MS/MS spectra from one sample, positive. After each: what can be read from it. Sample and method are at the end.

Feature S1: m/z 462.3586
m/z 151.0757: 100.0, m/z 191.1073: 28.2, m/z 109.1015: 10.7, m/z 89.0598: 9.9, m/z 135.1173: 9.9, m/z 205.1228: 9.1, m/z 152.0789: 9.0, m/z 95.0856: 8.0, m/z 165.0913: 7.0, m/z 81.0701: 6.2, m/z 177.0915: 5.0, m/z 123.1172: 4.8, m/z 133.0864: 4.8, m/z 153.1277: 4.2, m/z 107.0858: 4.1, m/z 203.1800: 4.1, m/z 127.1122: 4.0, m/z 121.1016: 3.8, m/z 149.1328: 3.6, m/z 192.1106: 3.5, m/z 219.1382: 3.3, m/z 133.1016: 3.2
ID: Likely formula C28H44O4 ([M+NH4]+, ion C28H48NO4+). Likely class: Prenol lipids. (p = 0.98). Retention time: 5.4 min.
Peak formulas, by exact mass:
- 205.1228: C13H17O2+
- 203.1800: C15H23+
- 191.1073: C12H15O2+
- 177.0915: C11H13O2+
- 165.0913: C10H13O2+
- 153.1277: C10H17O+
- 151.0757: C9H11O2+
- 135.1173: C10H15+
- 127.1122: C8H15O+
- 123.1172: C9H15+
- 109.1015: C8H13+
- 107.0858: C8H11+
- 95.0856: C7H11+
- 81.0701: C6H9+

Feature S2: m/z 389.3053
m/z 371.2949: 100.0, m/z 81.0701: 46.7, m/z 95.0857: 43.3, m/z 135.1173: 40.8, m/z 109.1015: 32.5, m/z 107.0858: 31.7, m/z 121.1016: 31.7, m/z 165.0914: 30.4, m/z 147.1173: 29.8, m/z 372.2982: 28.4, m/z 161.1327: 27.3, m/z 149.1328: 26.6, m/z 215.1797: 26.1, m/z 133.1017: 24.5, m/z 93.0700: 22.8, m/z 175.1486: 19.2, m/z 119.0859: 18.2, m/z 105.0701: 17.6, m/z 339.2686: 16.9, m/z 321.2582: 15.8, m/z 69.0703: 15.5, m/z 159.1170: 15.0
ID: Ion formula C25H41O3+; adduct and structure open. Likely class: Steroids and steroid derivatives. (p = 1.00). Retention time: 5.4 min.
Ranked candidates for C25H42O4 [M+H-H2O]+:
- Methyl Deoxycholate, COC(=O)CCC(C)C1CCC2C3CCC4CC(O)CCC4(C)C3CC(O)C12C 23%
- COC1CCC2(C)C(CCC3C2CC(O)C2(C)C(C(C)CCC(=O)O)CCC32)C1 3%
- not listed 74%
Peak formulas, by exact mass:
- 371.2949: C25H39O2+
- 339.2686: C24H35O+
- 321.2582: C24H33+
- 215.1797: C16H23+
- 175.1486: C13H19+
- 165.0914: C10H13O2+
- 161.1327: C12H17+
- 159.1170: C12H15+
- 149.1328: C11H17+
- 147.1173: C11H15+
- 135.1173: C10H15+
- 133.1017: C10H13+
- 119.0859: C9H11+
- 109.1015: C8H13+
- 107.0858: C8H11+
- 105.0701: C8H9+
- 95.0857: C7H11+
- 93.0700: C7H9+
- 81.0701: C6H9+
- 69.0703: C5H9+

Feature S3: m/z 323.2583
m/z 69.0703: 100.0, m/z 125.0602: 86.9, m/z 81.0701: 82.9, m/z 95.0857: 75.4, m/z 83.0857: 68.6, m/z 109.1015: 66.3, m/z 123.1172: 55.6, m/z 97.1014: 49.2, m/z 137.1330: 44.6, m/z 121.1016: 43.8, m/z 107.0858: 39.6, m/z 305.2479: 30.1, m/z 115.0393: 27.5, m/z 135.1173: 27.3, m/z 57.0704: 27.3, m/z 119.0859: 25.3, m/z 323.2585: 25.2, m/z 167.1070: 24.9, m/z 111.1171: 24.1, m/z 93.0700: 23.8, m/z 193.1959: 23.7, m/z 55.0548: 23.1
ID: Ion formula C20H35O3+; adduct and structure open. (p = 1.00). Retention time: 5.2 min.
Peak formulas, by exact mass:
- 323.2585: precursor
- 305.2479: C20H33O2+
- 193.1959: C14H25+
- 167.1070: C10H15O2+
- 137.1330: C10H17+
- 135.1173: C10H15+
- 125.0602: C7H9O2+
- 123.1172: C9H15+
- 119.0859: C9H11+
- 115.0393: C5H7O3+
- 111.1171: C8H15+
- 109.1015: C8H13+
- 107.0858: C8H11+
- 97.1014: C7H13+
- 95.0857: C7H11+
- 93.0700: C7H9+
- 83.0857: C6H11+
- 81.0701: C6H9+
- 69.0703: C5H9+
- 57.0704: C4H9+
- 55.0548: C4H7+

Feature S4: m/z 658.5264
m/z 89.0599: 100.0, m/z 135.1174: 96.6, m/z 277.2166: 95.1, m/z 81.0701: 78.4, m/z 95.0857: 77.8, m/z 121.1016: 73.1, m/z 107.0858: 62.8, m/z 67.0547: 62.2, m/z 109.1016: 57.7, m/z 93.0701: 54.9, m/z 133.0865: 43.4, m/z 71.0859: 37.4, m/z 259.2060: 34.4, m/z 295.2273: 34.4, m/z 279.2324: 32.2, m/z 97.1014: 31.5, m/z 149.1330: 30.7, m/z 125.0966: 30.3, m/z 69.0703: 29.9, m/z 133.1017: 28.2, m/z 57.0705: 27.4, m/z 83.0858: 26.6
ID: Likely formula C37H68O8 ([M+NH4]+, ion C37H72NO8+). (p = 0.93). Retention time: 5.5 min.
Peak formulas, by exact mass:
- 295.2273: C18H31O3+
- 279.2324: C18H31O2+
- 277.2166: C18H29O2+
- 259.2060: C18H27O+
- 149.1330: C11H17+
- 135.1174: C10H15+
- 133.1017: C10H13+
- 125.0966: C8H13O+
- 109.1016: C8H13+
- 107.0858: C8H11+
- 97.1014: C7H13+
- 95.0857: C7H11+
- 93.0701: C7H9+
- 83.0858: C6H11+
- 81.0701: C6H9+
- 71.0859: C5H11+
- 69.0703: C5H9+
- 67.0547: C5H7+
- 57.0705: C4H9+

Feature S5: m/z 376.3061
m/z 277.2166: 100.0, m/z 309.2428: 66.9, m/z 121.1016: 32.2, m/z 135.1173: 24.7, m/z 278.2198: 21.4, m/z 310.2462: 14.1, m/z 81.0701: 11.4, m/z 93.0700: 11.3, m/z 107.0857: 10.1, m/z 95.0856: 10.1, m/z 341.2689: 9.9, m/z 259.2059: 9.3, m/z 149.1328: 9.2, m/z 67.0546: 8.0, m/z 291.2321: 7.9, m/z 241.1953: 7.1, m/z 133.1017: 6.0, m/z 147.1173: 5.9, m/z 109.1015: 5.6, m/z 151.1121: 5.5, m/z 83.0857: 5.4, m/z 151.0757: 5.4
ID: Likely formula C20H38O5 ([M+NH4]+, ion C20H42NO5+). Likely class: Fatty Acyls. (p = 0.98). Retention time: 5.3 min.
Peak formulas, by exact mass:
- 341.2689: C20H37O4+
- 309.2428: C19H33O3+
- 291.2321: C19H31O2+
- 277.2166: C18H29O2+
- 259.2059: C18H27O+
- 151.1121: C10H15O+
- 151.0757: C9H11O2+
- 149.1328: C11H17+
- 147.1173: C11H15+
- 135.1173: C10H15+
- 133.1017: C10H13+
- 109.1015: C8H13+
- 107.0857: C8H11+
- 95.0856: C7H11+
- 93.0700: C7H9+
- 83.0857: C6H11+
- 81.0701: C6H9+
- 67.0546: C5H7+

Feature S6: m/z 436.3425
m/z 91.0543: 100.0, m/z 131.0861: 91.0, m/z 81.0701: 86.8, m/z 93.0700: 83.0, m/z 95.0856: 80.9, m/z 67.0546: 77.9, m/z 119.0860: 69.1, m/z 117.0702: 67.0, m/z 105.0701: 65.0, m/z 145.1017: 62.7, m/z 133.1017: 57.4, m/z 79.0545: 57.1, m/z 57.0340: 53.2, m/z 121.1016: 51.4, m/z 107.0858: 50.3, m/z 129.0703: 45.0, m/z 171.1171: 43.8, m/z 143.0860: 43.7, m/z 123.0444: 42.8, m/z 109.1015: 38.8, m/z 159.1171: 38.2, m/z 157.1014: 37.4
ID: Ion formula C26H46NO4+; adduct and structure open. (p = 0.99). Retention time: 5.5 min.
Peak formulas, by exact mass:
- 171.1171: C13H15+
- 159.1171: C12H15+
- 157.1014: C12H13+
- 145.1017: C11H13+
- 143.0860: C11H11+
- 133.1017: C10H13+
- 131.0861: C10H11+
- 129.0703: C10H9+
- 123.0444: C7H7O2+
- 119.0860: C9H11+
- 117.0702: C9H9+
- 109.1015: C8H13+
- 107.0858: C8H11+
- 105.0701: C8H9+
- 95.0856: C7H11+
- 93.0700: C7H9+
- 91.0543: C7H7+
- 81.0701: C6H9+
- 79.0545: C6H7+
- 67.0546: C5H7+
- 57.0340: C3H5O+

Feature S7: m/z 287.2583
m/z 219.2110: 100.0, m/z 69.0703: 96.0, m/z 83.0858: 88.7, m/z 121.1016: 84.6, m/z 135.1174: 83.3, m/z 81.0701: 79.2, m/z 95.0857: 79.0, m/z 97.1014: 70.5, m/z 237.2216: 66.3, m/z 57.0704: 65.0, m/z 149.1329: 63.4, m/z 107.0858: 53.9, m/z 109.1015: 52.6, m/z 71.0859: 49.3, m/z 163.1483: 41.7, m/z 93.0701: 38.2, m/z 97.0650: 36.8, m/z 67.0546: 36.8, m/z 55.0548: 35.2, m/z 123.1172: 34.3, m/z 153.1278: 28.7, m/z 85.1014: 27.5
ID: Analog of Methyl 12-hydroxyoctadecanoate (CCCCCCC(O)CCCCCCCCCCC(=O)OC); mass difference -28.0313, -C2H4. So [M+H]+ of C17H34O3. Most simply C2H4 fewer (chain two carbons shorter), position undetermined. Retention time: 5.5 min.
Peak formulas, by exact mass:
- 237.2216: C16H29O+
- 219.2110: C16H27+
- 153.1278: C10H17O+
- 149.1329: C11H17+
- 135.1174: C10H15+
- 123.1172: C9H15+
- 109.1015: C8H13+
- 107.0858: C8H11+
- 97.1014: C7H13+
- 97.0650: C6H9O+
- 95.0857: C7H11+
- 93.0701: C7H9+
- 85.1014: C6H13+
- 83.0858: C6H11+
- 81.0701: C6H9+
- 71.0859: C5H11+
- 69.0703: C5H9+
- 67.0546: C5H7+
- 57.0704: C4H9+
- 55.0548: C4H7+

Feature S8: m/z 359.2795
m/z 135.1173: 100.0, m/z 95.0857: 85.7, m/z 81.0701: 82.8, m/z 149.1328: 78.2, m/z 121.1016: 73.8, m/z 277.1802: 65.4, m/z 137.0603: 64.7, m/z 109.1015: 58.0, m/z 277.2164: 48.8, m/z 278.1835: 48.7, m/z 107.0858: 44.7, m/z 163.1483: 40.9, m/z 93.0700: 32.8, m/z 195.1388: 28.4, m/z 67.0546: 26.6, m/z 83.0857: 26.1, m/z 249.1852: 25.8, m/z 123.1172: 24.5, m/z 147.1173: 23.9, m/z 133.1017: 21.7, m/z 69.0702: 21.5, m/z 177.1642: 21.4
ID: Likely formula C20H38O5 ([M+H]+, ion C20H39O5+). (p = 0.91). Retention time: 5.4 min.
Peak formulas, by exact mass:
- 277.2164: C18H29O2+
- 195.1388: C12H19O2+
- 177.1642: C13H21+
- 163.1483: C12H19+
- 149.1328: C11H17+
- 147.1173: C11H15+
- 137.0603: C8H9O2+
- 135.1173: C10H15+
- 133.1017: C10H13+
- 123.1172: C9H15+
- 109.1015: C8H13+
- 107.0858: C8H11+
- 95.0857: C7H11+
- 93.0700: C7H9+
- 83.0857: C6H11+
- 81.0701: C6H9+
- 69.0702: C5H9+
- 67.0546: C5H7+

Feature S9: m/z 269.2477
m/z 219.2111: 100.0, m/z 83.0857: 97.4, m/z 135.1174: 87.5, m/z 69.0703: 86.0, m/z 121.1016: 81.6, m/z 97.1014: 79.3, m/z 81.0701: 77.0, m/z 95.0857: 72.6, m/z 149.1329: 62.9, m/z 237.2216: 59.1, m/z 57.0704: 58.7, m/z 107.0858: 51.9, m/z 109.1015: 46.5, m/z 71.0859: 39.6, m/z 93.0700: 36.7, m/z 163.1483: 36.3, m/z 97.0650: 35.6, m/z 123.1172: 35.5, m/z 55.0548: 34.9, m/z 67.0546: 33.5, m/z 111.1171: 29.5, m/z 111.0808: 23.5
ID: Ion formula C17H33O2+; adduct and structure open. Likely class: Fatty Acyls. (p = 1.00). Retention time: 5.5 min.
Ranked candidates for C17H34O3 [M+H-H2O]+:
- methyl 7-hydroxyhexadecanoate, CCCCCCCCCC(O)CCCCCC(=O)OC 7%
- methyl 10-hydroxyhexadecanoate, CCCCCCC(O)CCCCCCCCC(=O)OC 7%
- methyl 8-hydroxyhexadecanoate, CCCCCCCCC(O)CCCCCCC(=O)OC 6%
- methyl 6-hydroxyhexadecanoate, CCCCCCCCCCC(O)CCCCC(=O)OC 5%
- methyl 9-hydroxyhexadecanoate, CCCCCCCC(O)CCCCCCCC(=O)OC 3%
- not listed 72%
Peak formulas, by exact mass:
- 237.2216: C16H29O+
- 219.2111: C16H27+
- 135.1174: C10H15+
- 123.1172: C9H15+
- 111.1171: C8H15+
- 111.0808: C7H11O+
- 109.1015: C8H13+
- 107.0858: C8H11+
- 97.1014: C7H13+
- 97.0650: C6H9O+
- 95.0857: C7H11+
- 93.0700: C7H9+
- 83.0857: C6H11+
- 81.0701: C6H9+
- 71.0859: C5H11+
- 69.0703: C5H9+
- 67.0546: C5H7+
- 57.0704: C4H9+
- 55.0548: C4H7+

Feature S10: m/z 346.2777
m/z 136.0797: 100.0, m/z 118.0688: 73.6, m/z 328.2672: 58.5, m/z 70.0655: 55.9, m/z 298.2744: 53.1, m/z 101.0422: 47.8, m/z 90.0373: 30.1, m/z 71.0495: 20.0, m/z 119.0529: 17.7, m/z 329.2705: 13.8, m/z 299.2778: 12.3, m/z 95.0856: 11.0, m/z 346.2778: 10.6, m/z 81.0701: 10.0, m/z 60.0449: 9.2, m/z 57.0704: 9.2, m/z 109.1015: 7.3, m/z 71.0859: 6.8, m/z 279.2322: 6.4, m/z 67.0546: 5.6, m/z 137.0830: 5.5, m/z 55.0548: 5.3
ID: Likely formula C19H39NO2S ([M+H]+, ion C19H40NO2S+). (p = 0.95). Retention time: 5.5 min.
Peak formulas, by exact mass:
- 346.2778: precursor
- 328.2672: C19H38NOS+
- 298.2744: C18H36NO2+
- 136.0797: C5H14NOS+
- 119.0529: C5H11OS+
- 118.0688: C5H12NS+
- 109.1015: C8H13+
- 101.0422: C5H9S+
- 95.0856: C7H11+
- 90.0373: C3H8NS+
- 81.0701: C6H9+
- 71.0859: C5H11+
- 71.0495: C4H7O+
- 70.0655: C4H8N+
- 67.0546: C5H7+
- 60.0449: C2H6NO+
- 57.0704: C4H9+
- 55.0548: C4H7+

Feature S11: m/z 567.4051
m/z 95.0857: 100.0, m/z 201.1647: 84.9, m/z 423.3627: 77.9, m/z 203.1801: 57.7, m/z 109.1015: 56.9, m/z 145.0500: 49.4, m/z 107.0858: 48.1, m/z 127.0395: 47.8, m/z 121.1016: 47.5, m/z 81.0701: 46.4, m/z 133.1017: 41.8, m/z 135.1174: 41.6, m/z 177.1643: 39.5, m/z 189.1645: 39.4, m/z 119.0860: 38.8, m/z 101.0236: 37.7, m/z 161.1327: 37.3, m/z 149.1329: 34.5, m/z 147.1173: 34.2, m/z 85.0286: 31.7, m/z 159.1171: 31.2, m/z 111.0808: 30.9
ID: Ion formula C36H55O5+; adduct and structure open. (p = 0.97). Retention time: 5.6 min.
Peak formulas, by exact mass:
- 423.3627: C30H47O+
- 203.1801: C15H23+
- 201.1647: C15H21+
- 189.1645: C14H21+
- 177.1643: C13H21+
- 161.1327: C12H17+
- 159.1171: C12H15+
- 149.1329: C11H17+
- 147.1173: C11H15+
- 145.0500: C6H9O4+
- 135.1174: C10H15+
- 133.1017: C10H13+
- 127.0395: C6H7O3+
- 119.0860: C9H11+
- 111.0808: C7H11O+
- 109.1015: C8H13+
- 107.0858: C8H11+
- 101.0236: C4H5O3+
- 95.0857: C7H11+
- 85.0286: C4H5O2+
- 81.0701: C6H9+

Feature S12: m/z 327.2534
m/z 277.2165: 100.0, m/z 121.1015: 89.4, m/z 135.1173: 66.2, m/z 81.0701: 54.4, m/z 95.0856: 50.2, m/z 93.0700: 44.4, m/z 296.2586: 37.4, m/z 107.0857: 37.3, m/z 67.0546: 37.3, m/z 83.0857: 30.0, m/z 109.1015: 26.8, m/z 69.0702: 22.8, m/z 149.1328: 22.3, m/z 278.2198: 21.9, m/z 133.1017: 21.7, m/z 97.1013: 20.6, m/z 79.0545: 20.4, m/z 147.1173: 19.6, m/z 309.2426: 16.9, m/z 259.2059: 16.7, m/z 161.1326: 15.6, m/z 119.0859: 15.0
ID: Ion formula C19H35O4+; adduct and structure open. (p = 1.00). Retention time: 5.5 min.
Peak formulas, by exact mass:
- 309.2426: C19H33O3+
- 277.2165: C18H29O2+
- 259.2059: C18H27O+
- 161.1326: C12H17+
- 149.1328: C11H17+
- 147.1173: C11H15+
- 135.1173: C10H15+
- 133.1017: C10H13+
- 119.0859: C9H11+
- 109.1015: C8H13+
- 107.0857: C8H11+
- 97.1013: C7H13+
- 95.0856: C7H11+
- 93.0700: C7H9+
- 83.0857: C6H11+
- 81.0701: C6H9+
- 79.0545: C6H7+
- 69.0702: C5H9+
- 67.0546: C5H7+

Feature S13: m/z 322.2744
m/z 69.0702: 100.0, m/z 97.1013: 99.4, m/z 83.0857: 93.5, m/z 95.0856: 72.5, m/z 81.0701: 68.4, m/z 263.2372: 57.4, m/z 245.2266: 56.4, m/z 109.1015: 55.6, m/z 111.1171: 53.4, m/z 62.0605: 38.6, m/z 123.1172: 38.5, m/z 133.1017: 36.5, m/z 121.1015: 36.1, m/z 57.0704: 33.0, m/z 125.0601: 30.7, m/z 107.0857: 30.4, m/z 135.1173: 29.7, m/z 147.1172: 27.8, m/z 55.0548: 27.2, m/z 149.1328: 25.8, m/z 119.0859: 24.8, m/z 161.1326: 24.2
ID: Ion formula C20H36NO2+; adduct and structure open. (p = 0.97). Retention time: 5.3 min.
Peak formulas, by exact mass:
- 263.2372: C18H31O+
- 245.2266: C18H29+
- 161.1326: C12H17+
- 149.1328: C11H17+
- 147.1172: C11H15+
- 135.1173: C10H15+
- 133.1017: C10H13+
- 125.0601: C7H9O2+
- 123.1172: C9H15+
- 119.0859: C9H11+
- 111.1171: C8H15+
- 109.1015: C8H13+
- 107.0857: C8H11+
- 97.1013: C7H13+
- 95.0856: C7H11+
- 83.0857: C6H11+
- 81.0701: C6H9+
- 69.0702: C5H9+
- 62.0605: C2H8NO+
- 57.0704: C4H9+
- 55.0548: C4H7+

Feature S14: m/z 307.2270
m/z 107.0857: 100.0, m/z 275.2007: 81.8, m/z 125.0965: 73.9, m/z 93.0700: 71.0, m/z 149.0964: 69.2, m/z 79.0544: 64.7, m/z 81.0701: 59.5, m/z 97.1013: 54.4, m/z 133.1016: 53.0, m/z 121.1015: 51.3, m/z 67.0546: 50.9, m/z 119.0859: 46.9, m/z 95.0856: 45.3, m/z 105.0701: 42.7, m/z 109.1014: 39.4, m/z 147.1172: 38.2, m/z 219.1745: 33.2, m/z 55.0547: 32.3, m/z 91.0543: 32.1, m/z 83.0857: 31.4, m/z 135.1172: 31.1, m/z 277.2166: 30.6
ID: Ion formula C19H31O3+; adduct and structure open. (p = 1.00). Retention time: 5.5 min.
Peak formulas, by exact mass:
- 277.2166: C18H29O2+
- 275.2007: C18H27O2+
- 219.1745: C15H23O+
- 149.0964: C10H13O+
- 147.1172: C11H15+
- 135.1172: C10H15+
- 133.1016: C10H13+
- 125.0965: C8H13O+
- 119.0859: C9H11+
- 109.1014: C8H13+
- 107.0857: C8H11+
- 105.0701: C8H9+
- 97.1013: C7H13+
- 95.0856: C7H11+
- 93.0700: C7H9+
- 91.0543: C7H7+
- 83.0857: C6H11+
- 81.0701: C6H9+
- 79.0544: C6H7+
- 67.0546: C5H7+
- 55.0547: C4H7+

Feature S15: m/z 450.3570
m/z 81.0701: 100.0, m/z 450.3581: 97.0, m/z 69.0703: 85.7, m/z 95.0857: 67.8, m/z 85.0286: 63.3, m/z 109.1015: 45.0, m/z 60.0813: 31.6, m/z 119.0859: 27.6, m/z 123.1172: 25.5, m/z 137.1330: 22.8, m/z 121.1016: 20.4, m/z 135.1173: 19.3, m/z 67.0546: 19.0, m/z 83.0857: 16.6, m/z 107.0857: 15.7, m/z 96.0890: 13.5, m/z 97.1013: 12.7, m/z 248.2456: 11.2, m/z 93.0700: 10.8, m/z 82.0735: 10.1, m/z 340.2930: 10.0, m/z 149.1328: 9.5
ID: Ion formula C27H48NO4+; adduct and structure open. (p = 0.99). Retention time: 5.3 min.
Peak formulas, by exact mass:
- 450.3581: precursor
- 149.1328: C11H17+
- 137.1330: C10H17+
- 135.1173: C10H15+
- 123.1172: C9H15+
- 119.0859: C9H11+
- 109.1015: C8H13+
- 107.0857: C8H11+
- 97.1013: C7H13+
- 95.0857: C7H11+
- 93.0700: C7H9+
- 85.0286: C4H5O2+
- 83.0857: C6H11+
- 81.0701: C6H9+
- 69.0703: C5H9+
- 67.0546: C5H7+
- 60.0813: C3H10N+

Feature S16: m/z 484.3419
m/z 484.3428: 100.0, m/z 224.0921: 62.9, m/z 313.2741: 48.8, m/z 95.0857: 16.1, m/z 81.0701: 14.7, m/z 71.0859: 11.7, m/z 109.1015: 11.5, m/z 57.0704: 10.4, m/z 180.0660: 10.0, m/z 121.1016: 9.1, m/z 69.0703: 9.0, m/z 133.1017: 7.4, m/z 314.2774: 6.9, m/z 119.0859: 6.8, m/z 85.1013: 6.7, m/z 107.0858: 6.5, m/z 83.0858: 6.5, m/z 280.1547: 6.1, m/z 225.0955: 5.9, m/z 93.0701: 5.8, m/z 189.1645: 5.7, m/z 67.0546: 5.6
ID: C23H51NO7P+ fits the precursor and fragments; [M+H]+ of C23H50NO7P. Structure not assigned. Retention time: 5.3 min.
Peak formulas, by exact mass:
- 484.3428: precursor
- 313.2741: C19H37O3+
- 189.1645: C14H21+
- 180.0660: C9H10NO3+
- 133.1017: C10H13+
- 119.0859: C9H11+
- 109.1015: C8H13+
- 107.0858: C8H11+
- 95.0857: C7H11+
- 93.0701: C7H9+
- 85.1013: C6H13+
- 83.0858: C6H11+
- 81.0701: C6H9+
- 71.0859: C5H11+
- 69.0703: C5H9+
- 67.0546: C5H7+
- 57.0704: C4H9+

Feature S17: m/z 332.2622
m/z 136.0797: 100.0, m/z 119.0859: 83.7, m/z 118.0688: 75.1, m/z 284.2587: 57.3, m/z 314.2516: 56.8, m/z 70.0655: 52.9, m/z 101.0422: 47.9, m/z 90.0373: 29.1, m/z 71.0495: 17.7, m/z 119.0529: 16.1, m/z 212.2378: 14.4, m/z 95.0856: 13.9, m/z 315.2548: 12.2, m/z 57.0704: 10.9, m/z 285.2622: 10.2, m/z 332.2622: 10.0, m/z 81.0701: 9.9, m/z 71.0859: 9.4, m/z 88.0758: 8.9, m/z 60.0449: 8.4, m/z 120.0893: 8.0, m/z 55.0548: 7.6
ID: Likely formula C18H37NO2S ([M+H]+, ion C18H38NO2S+). (p = 0.98). Retention time: 5.3 min.
Peak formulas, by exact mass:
- 332.2622: precursor
- 314.2516: C18H36NOS+
- 284.2587: C17H34NO2+
- 212.2378: C14H30N+
- 136.0797: C5H14NOS+
- 119.0859: C9H11+
- 119.0529: C5H11OS+
- 118.0688: C5H12NS+
- 101.0422: C5H9S+
- 95.0856: C7H11+
- 90.0373: C3H8NS+
- 88.0758: C4H10NO+
- 81.0701: C6H9+
- 71.0859: C5H11+
- 71.0495: C4H7O+
- 70.0655: C4H8N+
- 60.0449: C2H6NO+
- 57.0704: C4H9+
- 55.0548: C4H7+

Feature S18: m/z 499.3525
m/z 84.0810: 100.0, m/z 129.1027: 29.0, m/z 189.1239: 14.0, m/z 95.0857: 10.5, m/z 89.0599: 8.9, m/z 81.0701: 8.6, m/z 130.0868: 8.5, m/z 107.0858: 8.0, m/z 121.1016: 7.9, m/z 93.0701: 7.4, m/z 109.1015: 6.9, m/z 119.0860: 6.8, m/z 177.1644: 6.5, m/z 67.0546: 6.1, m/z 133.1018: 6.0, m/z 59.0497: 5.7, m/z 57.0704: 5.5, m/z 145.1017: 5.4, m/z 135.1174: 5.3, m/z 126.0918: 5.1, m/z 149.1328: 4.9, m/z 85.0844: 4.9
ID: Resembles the [M+H-2H2O]+ spectrum of Lys-HDCA (CC(CCC(=O)NC(CCCCN)C(=O)O)C1CCC2C3CC(O)C4CC(O)CCC4(C)C3CCC12C, m/z 485.3738); the precursor differs by +O -H2. Ion formula C30H47N2O4+. Likely change: CH2 oxidized to a carbonyl. The formula is firmer than the structure. Retention time: 5.3 min.
Peak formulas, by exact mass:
- 189.1239: C8H17N2O3+
- 149.1328: C11H17+
- 145.1017: C11H13+
- 135.1174: C10H15+
- 133.1018: C10H13+
- 130.0868: C6H12NO2+
- 129.1027: C6H13N2O+
- 119.0860: C9H11+
- 109.1015: C8H13+
- 107.0858: C8H11+
- 95.0857: C7H11+
- 93.0701: C7H9+
- 84.0810: C5H10N+
- 81.0701: C6H9+
- 67.0546: C5H7+

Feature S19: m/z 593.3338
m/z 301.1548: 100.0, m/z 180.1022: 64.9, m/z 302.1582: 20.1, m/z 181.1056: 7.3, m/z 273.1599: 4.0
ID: Ion formula C33H45N4O6+; adduct and structure open. Likely class: Tetrapyrroles and derivatives. (p = 1.00). Retention time: 5.3 min.
Peak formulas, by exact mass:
- 301.1548: C17H21N2O3+
- 273.1599: C16H21N2O2+
- 180.1022: C10H14NO2+

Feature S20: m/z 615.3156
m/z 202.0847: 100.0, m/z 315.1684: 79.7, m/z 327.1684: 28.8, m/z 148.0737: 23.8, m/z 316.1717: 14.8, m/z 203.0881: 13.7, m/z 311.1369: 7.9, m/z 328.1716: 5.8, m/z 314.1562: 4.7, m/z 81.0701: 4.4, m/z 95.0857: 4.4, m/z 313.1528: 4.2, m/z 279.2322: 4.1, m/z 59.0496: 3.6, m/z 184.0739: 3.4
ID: Likely formula C33H44N4O6 ([M+Na]+, ion C33H44N4NaO6+). Likely class: Tetrapyrroles and derivatives. (p = 0.95). Retention time: 5.4 min.
Ranked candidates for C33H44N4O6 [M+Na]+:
- C=CC1=C(C)C(Cc2[nH]c(CC3=C(CCC(=O)O)C(C)C(=CC4NC(=O)C(C)C4CC)N3)c(CCC(=O)O)c2C)NC1=O 14%
- not listed 86%
Peak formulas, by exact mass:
- 315.1684: C16H24N2NaO3+
- 313.1528: C16H22N2NaO3+
- 279.2322: C18H31O2+
- 202.0847: C10H13NNaO2+
- 148.0737: C7H11NNaO+
- 95.0857: C7H11+
- 81.0701: C6H9+

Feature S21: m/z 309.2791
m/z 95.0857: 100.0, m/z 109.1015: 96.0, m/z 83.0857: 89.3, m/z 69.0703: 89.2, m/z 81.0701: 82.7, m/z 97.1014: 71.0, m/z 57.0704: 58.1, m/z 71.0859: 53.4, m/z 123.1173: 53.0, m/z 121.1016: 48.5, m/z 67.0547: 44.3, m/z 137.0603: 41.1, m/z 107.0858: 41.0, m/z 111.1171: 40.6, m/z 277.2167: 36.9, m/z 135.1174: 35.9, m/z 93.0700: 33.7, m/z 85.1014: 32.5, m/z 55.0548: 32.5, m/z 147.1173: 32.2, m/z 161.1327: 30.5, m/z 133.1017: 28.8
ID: Ion formula C20H37O2+; adduct and structure open. (p = 1.00). Retention time: 5.4 min.
Peak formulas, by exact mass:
- 161.1327: C12H17+
- 147.1173: C11H15+
- 135.1174: C10H15+
- 133.1017: C10H13+
- 123.1173: C9H15+
- 111.1171: C8H15+
- 109.1015: C8H13+
- 107.0858: C8H11+
- 97.1014: C7H13+
- 95.0857: C7H11+
- 93.0700: C7H9+
- 85.1014: C6H13+
- 83.0857: C6H11+
- 81.0701: C6H9+
- 71.0859: C5H11+
- 69.0703: C5H9+
- 67.0547: C5H7+
- 57.0704: C4H9+
- 55.0548: C4H7+

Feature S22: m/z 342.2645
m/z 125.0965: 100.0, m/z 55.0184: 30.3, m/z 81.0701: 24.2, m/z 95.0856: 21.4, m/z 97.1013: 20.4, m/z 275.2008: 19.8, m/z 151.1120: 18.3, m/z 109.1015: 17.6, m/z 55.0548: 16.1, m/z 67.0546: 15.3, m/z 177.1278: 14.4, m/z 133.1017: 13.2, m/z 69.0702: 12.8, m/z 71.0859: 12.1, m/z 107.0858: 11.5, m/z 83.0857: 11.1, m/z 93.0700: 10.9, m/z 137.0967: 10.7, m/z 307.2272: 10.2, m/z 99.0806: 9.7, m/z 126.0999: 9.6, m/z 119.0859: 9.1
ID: Ion formula C19H36NO4+; adduct and structure open. (p = 1.00). Retention time: 5.4 min.
Peak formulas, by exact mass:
- 307.2272: C19H31O3+
- 275.2008: C18H27O2+
- 177.1278: C12H17O+
- 151.1120: C10H15O+
- 137.0967: C9H13O+
- 133.1017: C10H13+
- 125.0965: C8H13O+
- 119.0859: C9H11+
- 109.1015: C8H13+
- 107.0858: C8H11+
- 99.0806: C6H11O+
- 97.1013: C7H13+
- 95.0856: C7H11+
- 93.0700: C7H9+
- 83.0857: C6H11+
- 81.0701: C6H9+
- 71.0859: C5H11+
- 69.0702: C5H9+
- 67.0546: C5H7+
- 55.0548: C4H7+
- 55.0184: C3H3O+

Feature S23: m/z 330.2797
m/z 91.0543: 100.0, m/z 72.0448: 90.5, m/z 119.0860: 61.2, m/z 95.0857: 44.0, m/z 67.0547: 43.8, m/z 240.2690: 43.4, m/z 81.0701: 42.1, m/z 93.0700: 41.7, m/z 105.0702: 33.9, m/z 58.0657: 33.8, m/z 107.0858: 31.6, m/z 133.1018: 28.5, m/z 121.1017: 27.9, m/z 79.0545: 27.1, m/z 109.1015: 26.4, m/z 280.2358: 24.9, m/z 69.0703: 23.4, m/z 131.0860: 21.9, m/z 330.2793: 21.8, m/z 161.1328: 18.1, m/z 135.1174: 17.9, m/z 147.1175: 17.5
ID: Ion formula C22H36NO+; adduct and structure open. (p = 0.99). Retention time: 5.6 min.
Peak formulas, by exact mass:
- 330.2793: precursor
- 161.1328: C12H17+
- 147.1175: C11H15+
- 135.1174: C10H15+
- 133.1018: C10H13+
- 131.0860: C10H11+
- 119.0860: C9H11+
- 109.1015: C8H13+
- 107.0858: C8H11+
- 105.0702: C8H9+
- 95.0857: C7H11+
- 93.0700: C7H9+
- 91.0543: C7H7+
- 81.0701: C6H9+
- 79.0545: C6H7+
- 72.0448: C3H6NO+
- 69.0703: C5H9+
- 67.0547: C5H7+
- 58.0657: C3H8N+

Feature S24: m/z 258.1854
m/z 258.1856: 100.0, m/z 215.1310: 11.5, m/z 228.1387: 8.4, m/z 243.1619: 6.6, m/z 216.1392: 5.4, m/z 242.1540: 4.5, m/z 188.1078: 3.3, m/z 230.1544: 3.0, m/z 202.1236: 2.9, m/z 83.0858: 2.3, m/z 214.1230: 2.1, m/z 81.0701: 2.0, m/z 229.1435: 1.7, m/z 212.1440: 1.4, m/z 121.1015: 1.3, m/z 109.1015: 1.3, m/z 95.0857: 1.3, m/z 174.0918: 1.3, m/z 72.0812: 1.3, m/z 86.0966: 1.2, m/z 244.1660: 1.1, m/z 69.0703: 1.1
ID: Ion formula C17H24NO+; adduct and structure open. (p = 0.99). Retention time: 5.4 min.
Peak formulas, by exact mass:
- 258.1856: precursor
- 243.1619: C16H21NO+•
- 242.1540: C16H20NO+
- 230.1544: C15H20NO+
- 228.1387: C15H18NO+
- 216.1392: C14H18NO+
- 215.1310: C14H17NO+•
- 214.1230: C14H16NO+
- 212.1440: C15H18N+
- 202.1236: C13H16NO+
- 188.1078: C12H14NO+
- 174.0918: C11H12NO+
- 109.1015: C8H13+
- 95.0857: C7H11+
- 86.0966: C5H12N+
- 83.0858: C6H11+
- 81.0701: C6H9+
- 72.0812: C4H10N+
- 69.0703: C5H9+

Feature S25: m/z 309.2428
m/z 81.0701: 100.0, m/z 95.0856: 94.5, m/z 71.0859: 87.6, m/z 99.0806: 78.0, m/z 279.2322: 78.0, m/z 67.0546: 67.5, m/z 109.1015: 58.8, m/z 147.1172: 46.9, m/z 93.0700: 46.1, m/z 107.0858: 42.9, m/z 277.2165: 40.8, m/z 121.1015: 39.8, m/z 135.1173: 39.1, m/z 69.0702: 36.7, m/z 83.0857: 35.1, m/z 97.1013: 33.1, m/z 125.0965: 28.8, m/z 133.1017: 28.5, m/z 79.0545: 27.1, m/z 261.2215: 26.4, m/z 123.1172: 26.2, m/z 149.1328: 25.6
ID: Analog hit: FA 18:1;O2 | [M+H-H2O]+ | delta +12.0000 | +C. Ion formula C19H33O3+. Treat the relationship as a lead only. Retention time: 5.2 min.
Peak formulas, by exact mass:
- 279.2322: C18H31O2+
- 261.2215: C18H29O+
- 149.1328: C11H17+
- 147.1172: C11H15+
- 135.1173: C10H15+
- 133.1017: C10H13+
- 125.0965: C8H13O+
- 123.1172: C9H15+
- 109.1015: C8H13+
- 107.0858: C8H11+
- 99.0806: C6H11O+
- 97.1013: C7H13+
- 95.0856: C7H11+
- 93.0700: C7H9+
- 83.0857: C6H11+
- 81.0701: C6H9+
- 79.0545: C6H7+
- 71.0859: C5H11+
- 69.0702: C5H9+
- 67.0546: C5H7+

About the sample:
Organism or sample type: Mus musculus
Instrument: Q-Exactive
Run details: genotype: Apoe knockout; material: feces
Study: ApoEKO IHC mousegut
